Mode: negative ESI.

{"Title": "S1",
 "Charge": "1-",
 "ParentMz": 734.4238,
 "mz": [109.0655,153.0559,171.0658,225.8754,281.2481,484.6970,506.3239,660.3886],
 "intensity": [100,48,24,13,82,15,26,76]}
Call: Composition C36H65NO12P-; not identified further. Confidence 0.97. RT 3.1 min. CE 30.
Fragment ions: 109.0655 = C7H9O- | 153.0559 = C8H9O3- | 171.0658 = C8H11O4- | 281.2481 = C18H33O2- | 506.3239 = C25H49NO7P- | 660.3886 = C33H59NO10P-

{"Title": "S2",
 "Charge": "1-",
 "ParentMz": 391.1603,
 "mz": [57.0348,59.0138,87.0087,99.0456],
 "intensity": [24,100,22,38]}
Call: Composition C17H27O10-; not identified further. Confidence 0.93. RT 5.0 min. CE 30.
Fragment ions: 57.0348 = C3H5O- | 59.0138 = C2H3O2- | 87.0087 = C3H3O3- | 99.0456 = C5H7O2-

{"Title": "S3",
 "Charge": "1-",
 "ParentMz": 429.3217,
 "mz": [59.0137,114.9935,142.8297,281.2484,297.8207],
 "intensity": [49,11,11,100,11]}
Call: Composition C24H45O6-; not identified further. Confidence 0.98. RT 4.1 min. CE 30.
Fragment ions: 59.0137 = C2H3O2- | 281.2484 = C18H33O2-

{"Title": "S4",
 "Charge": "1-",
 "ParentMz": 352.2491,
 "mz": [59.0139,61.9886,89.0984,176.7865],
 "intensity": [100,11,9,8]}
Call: Composition C20H34NO4-; not identified further. Confidence 0.97. RT 2.1 min. CE 30.
Fragment ions: 59.0139 = C2H3O2-

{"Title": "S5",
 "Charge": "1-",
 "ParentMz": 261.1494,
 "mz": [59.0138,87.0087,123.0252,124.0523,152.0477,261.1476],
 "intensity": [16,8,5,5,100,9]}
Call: Composition C16H21O3-; not identified further. Confidence 0.94. RT 1.1 min. CE 30.
Fragment ions: 59.0138 = C2H3O2- | 87.0087 = C3H3O3- | 152.0477 = C8H8O3-• | 261.1476 = precursor

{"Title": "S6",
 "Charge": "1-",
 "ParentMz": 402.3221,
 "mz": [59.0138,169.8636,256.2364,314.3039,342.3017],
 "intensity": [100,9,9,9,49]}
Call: Composition C22H44NO5-; not identified further. Confidence 0.95. RT 4.1 min. CE 30.
Fragment ions: 59.0138 = C2H3O2- | 342.3017 = C20H40NO3-

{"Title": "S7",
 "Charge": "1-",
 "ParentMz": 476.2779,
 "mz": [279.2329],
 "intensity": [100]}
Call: Ion C23H43NO7P-, likely [M-H]- of C23H44NO7P; structure open. Likely class: Glycerophospholipids. Confidence 1.00. RT 2.4 min. CE 30.
Fragment ions: 279.2329 = C18H31O2-

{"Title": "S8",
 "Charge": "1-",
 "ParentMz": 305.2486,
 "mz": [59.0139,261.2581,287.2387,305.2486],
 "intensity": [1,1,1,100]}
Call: Ion C20H33O2-, likely [M-H]- of C20H34O2; structure open. Likely class: Fatty Acyls. Confidence 0.99. RT 4.5 min. CE 30.
Fragment ions: 59.0139 = C2H3O2- | 261.2581 = C19H33- | 287.2387 = C20H31O- | 305.2486 = precursor

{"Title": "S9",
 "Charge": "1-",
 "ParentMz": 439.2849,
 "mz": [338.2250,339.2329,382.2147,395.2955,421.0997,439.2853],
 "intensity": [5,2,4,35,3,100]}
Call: Ion C28H39O4-, likely [M-H]- of C28H40O4; structure open. Confidence 0.89. RT 2.8 min. CE 30.
Fragment ions: 338.2250 = C23H30O2-• | 339.2329 = C23H31O2- | 382.2147 = C24H30O4-• | 395.2955 = C27H39O2- | 439.2853 = precursor

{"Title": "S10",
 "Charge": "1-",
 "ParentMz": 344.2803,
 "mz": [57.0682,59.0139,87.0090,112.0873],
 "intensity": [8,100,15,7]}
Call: Composition C19H38NO4-; not identified further. Confidence 0.99. RT 3.4 min. CE 30.
Fragment ions: 59.0139 = C2H3O2- | 87.0090 = C3H3O3-

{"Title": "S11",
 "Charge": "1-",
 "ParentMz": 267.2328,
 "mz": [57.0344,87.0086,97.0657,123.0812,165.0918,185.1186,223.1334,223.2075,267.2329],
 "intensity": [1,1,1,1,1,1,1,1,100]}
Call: Composition C17H31O2-; not identified further. Possibly formed in the source. Confidence 0.95. RT 2.7 min. CE 30.
Fragment ions: 57.0344 = C3H5O- | 97.0657 = C6H9O- | 123.0812 = C8H11O- | 223.2075 = C15H27O- | 267.2329 = precursor

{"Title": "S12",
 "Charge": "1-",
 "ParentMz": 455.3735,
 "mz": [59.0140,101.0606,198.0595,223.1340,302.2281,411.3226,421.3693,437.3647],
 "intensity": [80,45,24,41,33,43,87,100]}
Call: Composition C27H51O5-; not identified further. Confidence 0.91. RT 4.1 min. CE 30.
Fragment ions: 59.0140 = C2H3O2- | 101.0606 = C5H9O2- | 223.1340 = C13H19O3- | 437.3647 = C27H49O4-

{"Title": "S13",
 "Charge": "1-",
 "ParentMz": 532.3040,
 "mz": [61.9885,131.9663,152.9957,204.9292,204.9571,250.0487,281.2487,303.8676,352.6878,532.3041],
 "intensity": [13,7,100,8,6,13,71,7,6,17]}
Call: Ion formula probably C26H47NO8P-. Confidence 0.68. RT 2.5 min. CE 30.
Fragment ions: 152.9957 = C3H6O5P- | 250.0487 = C8H13NO6P- | 281.2487 = C18H33O2- | 532.3041 = precursor

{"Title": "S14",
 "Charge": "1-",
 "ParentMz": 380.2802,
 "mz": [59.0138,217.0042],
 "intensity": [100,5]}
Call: Composition C22H38NO4-; not identified further. Confidence 0.99. RT 3.0 min. CE 30.
Fragment ions: 59.0138 = C2H3O2-

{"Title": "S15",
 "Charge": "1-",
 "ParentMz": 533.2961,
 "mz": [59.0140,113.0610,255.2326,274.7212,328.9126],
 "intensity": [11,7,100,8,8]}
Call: Composition C26H45O11-; not identified further. Confidence 0.93. RT 4.9 min. CE 30.
Fragment ions: 59.0140 = C2H3O2- | 113.0610 = C6H9O2- | 255.2326 = C16H31O2-

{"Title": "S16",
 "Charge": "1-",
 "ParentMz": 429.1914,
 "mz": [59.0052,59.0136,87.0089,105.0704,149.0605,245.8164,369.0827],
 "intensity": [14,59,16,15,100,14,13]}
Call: Composition C24H29O7-; not identified further. Confidence 0.92. RT 1.2 min. CE 30.
Fragment ions: 59.0136 = C2H3O2- | 87.0089 = C3H3O3- | 105.0704 = C8H9- | 149.0605 = C9H9O2-

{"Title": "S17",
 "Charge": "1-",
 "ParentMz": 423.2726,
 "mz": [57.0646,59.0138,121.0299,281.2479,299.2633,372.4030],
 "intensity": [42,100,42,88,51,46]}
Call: Composition C22H40NaO6-; not identified further. Another ion of the same compound would help confirm this. Confidence 0.96. RT 3.8 min. CE 30.
Fragment ions: 59.0138 = C2H3O2- | 121.0299 = C7H5O2- | 281.2479 = C18H33O2-

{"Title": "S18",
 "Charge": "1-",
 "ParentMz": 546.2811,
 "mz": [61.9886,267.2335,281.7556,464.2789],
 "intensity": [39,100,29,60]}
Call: Composition C24H46NNaO9P-; not identified further. Likely class: Glycerophospholipids. Another ion of the same compound would help confirm this. Confidence 0.94. RT 3.1 min. CE 30.
Fragment ions: 267.2335 = C17H31O2- | 464.2789 = C22H43NO7P-

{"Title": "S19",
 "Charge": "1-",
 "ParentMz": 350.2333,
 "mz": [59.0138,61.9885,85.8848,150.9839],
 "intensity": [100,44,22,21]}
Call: Composition C20H32NO4-; not identified further. Confidence 0.97. RT 1.7 min. CE 30.
Fragment ions: 59.0138 = C2H3O2-

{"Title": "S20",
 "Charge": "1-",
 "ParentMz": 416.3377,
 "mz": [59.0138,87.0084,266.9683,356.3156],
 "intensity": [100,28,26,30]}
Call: Composition C23H46NO5-; not identified further. Confidence 0.92. RT 4.8 min. CE 30.
Fragment ions: 59.0138 = C2H3O2- | 87.0084 = C3H3O3-

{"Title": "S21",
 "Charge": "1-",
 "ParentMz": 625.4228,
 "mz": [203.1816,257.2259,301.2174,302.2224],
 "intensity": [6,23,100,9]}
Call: Composition C40H58NaO4-; not identified further. Another ion of the same compound would help confirm this. Confidence 0.91. RT 3.6 min. CE 30.
Fragment ions: 301.2174 = C20H29O2-

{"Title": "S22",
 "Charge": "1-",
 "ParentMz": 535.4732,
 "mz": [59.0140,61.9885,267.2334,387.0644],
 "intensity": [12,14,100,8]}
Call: Composition C34H63O4-; not identified further. Confidence 0.98. RT 4.6 min. CE 30.
Fragment ions: 59.0140 = C2H3O2- | 267.2334 = C17H31O2-

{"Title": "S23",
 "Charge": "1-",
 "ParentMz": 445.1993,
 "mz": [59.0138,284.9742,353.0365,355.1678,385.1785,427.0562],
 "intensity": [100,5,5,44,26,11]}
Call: Formula only (level 4): ion C21H34O8P-; adduct uncertain. RT 1.2 min. CE 30.
Fragment ions: 59.0138 = C2H3O2- | 355.1678 = C18H28O5P- | 385.1785 = C19H30O6P-

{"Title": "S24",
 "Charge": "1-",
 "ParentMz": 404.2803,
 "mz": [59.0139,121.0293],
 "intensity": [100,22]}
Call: Composition C24H38NO4-; not identified further. Confidence 0.94. RT 2.8 min. CE 30.
Fragment ions: 59.0139 = C2H3O2- | 121.0293 = C7H5O2-

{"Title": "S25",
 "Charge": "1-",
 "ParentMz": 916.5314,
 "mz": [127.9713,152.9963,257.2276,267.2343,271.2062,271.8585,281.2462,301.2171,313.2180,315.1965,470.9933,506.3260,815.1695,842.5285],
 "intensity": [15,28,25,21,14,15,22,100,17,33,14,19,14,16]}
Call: Composition C48H80NNaO12P-; not identified further. Another ion of the same compound would help confirm this. Confidence 0.91. RT 4.4 min. CE 30.
Fragment ions: 257.2276 = C19H29- | 271.2062 = C19H27O- | 281.2462 = C16H34NaO2- | 301.2171 = C20H29O2- | 313.2180 = C21H29O2- | 315.1965 = C20H27O3-

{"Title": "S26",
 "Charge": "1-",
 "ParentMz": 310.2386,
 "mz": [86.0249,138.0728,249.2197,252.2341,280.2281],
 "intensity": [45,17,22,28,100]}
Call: Ion C18H32NO3-, likely [M-H]- of C18H33NO3; structure open. Confidence 0.96. RT 3.4 min. CE 30.
Ranked candidates for C18H33NO3 [M-H]-: CCCCCCCCCCCCC=CC1OC(=O)NC1CO (in silico) (0.08) | C14-homoserine lactone, CCCCCCCCCCCCCC(=O)NC1CCOC1=O (0.04) | something else (0.88)
Fragment ions: 86.0249 = C3H4NO2- | 252.2341 = C16H30NO- | 280.2281 = C17H30NO2-

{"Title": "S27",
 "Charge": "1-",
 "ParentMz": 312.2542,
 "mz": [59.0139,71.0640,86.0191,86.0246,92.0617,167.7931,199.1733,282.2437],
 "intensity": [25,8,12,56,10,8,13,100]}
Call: Composition C18H34NO3-; not identified further. Confidence 0.90. RT 3.6 min. CE 30.
Fragment ions: 59.0139 = C2H3O2- | 86.0246 = C3H4NO2- | 282.2437 = C17H32NO2-

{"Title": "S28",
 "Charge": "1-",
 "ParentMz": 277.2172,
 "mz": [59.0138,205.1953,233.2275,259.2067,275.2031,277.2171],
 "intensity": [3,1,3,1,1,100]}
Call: Composition C18H29O2-; not identified further. Likely class: Fatty Acyls. Confidence 1.00. RT 3.8 min. CE 30.
Fragment ions: 59.0138 = C2H3O2- | 205.1953 = C15H25- | 233.2275 = C17H29- | 259.2067 = C18H27O- | 277.2171 = precursor

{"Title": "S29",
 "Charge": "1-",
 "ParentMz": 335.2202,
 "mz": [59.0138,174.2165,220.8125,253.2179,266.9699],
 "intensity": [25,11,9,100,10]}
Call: Composition C18H32NaO4-; not identified further. Another ion of the same compound would help confirm this. Confidence 0.93. RT 4.0 min. CE 30.
Fragment ions: 59.0138 = C2H3O2- | 253.2179 = C16H29O2-

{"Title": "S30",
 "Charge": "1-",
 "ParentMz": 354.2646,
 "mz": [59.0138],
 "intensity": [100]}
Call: Composition C20H36NO4-; not identified further. Confidence 0.98. RT 2.5 min. CE 30.
Fragment ions: 59.0138 = C2H3O2-

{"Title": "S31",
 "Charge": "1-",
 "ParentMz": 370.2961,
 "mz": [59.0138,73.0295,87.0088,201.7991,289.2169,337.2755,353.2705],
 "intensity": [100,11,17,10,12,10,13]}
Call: Composition C21H40NO4-; not identified further. Confidence 0.97. RT 3.8 min. CE 30.
Fragment ions: 59.0138 = C2H3O2- | 73.0295 = C3H5O2- | 87.0088 = C3H3O3- | 289.2169 = C19H29O2- | 353.2705 = C21H37O4-

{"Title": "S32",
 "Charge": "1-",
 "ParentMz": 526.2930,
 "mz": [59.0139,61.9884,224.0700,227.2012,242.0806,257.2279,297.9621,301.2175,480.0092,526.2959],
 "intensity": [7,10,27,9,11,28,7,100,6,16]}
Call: Composition C27H45NO7P-; not identified further. Confidence 0.99. RT 1.8 min. CE 30.
Fragment ions: 59.0139 = C2H3O2- | 224.0700 = C7H15NO5P- | 227.2012 = C14H27O2- | 242.0806 = C7H17NO6P- | 257.2279 = C19H29- | 301.2175 = C20H29O2- | 526.2959 = precursor

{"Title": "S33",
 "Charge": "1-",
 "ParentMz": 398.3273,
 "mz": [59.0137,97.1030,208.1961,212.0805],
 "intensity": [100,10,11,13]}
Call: Composition C23H44NO4-; not identified further. Confidence 0.92. RT 4.6 min. CE 30.
Fragment ions: 59.0137 = C2H3O2- | 97.1030 = C7H13-

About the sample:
Acquired on: Thermo Orbitrap ID-X Tribrid
Run type: pooled QC
Method: negative mode lipidomics, C18
Run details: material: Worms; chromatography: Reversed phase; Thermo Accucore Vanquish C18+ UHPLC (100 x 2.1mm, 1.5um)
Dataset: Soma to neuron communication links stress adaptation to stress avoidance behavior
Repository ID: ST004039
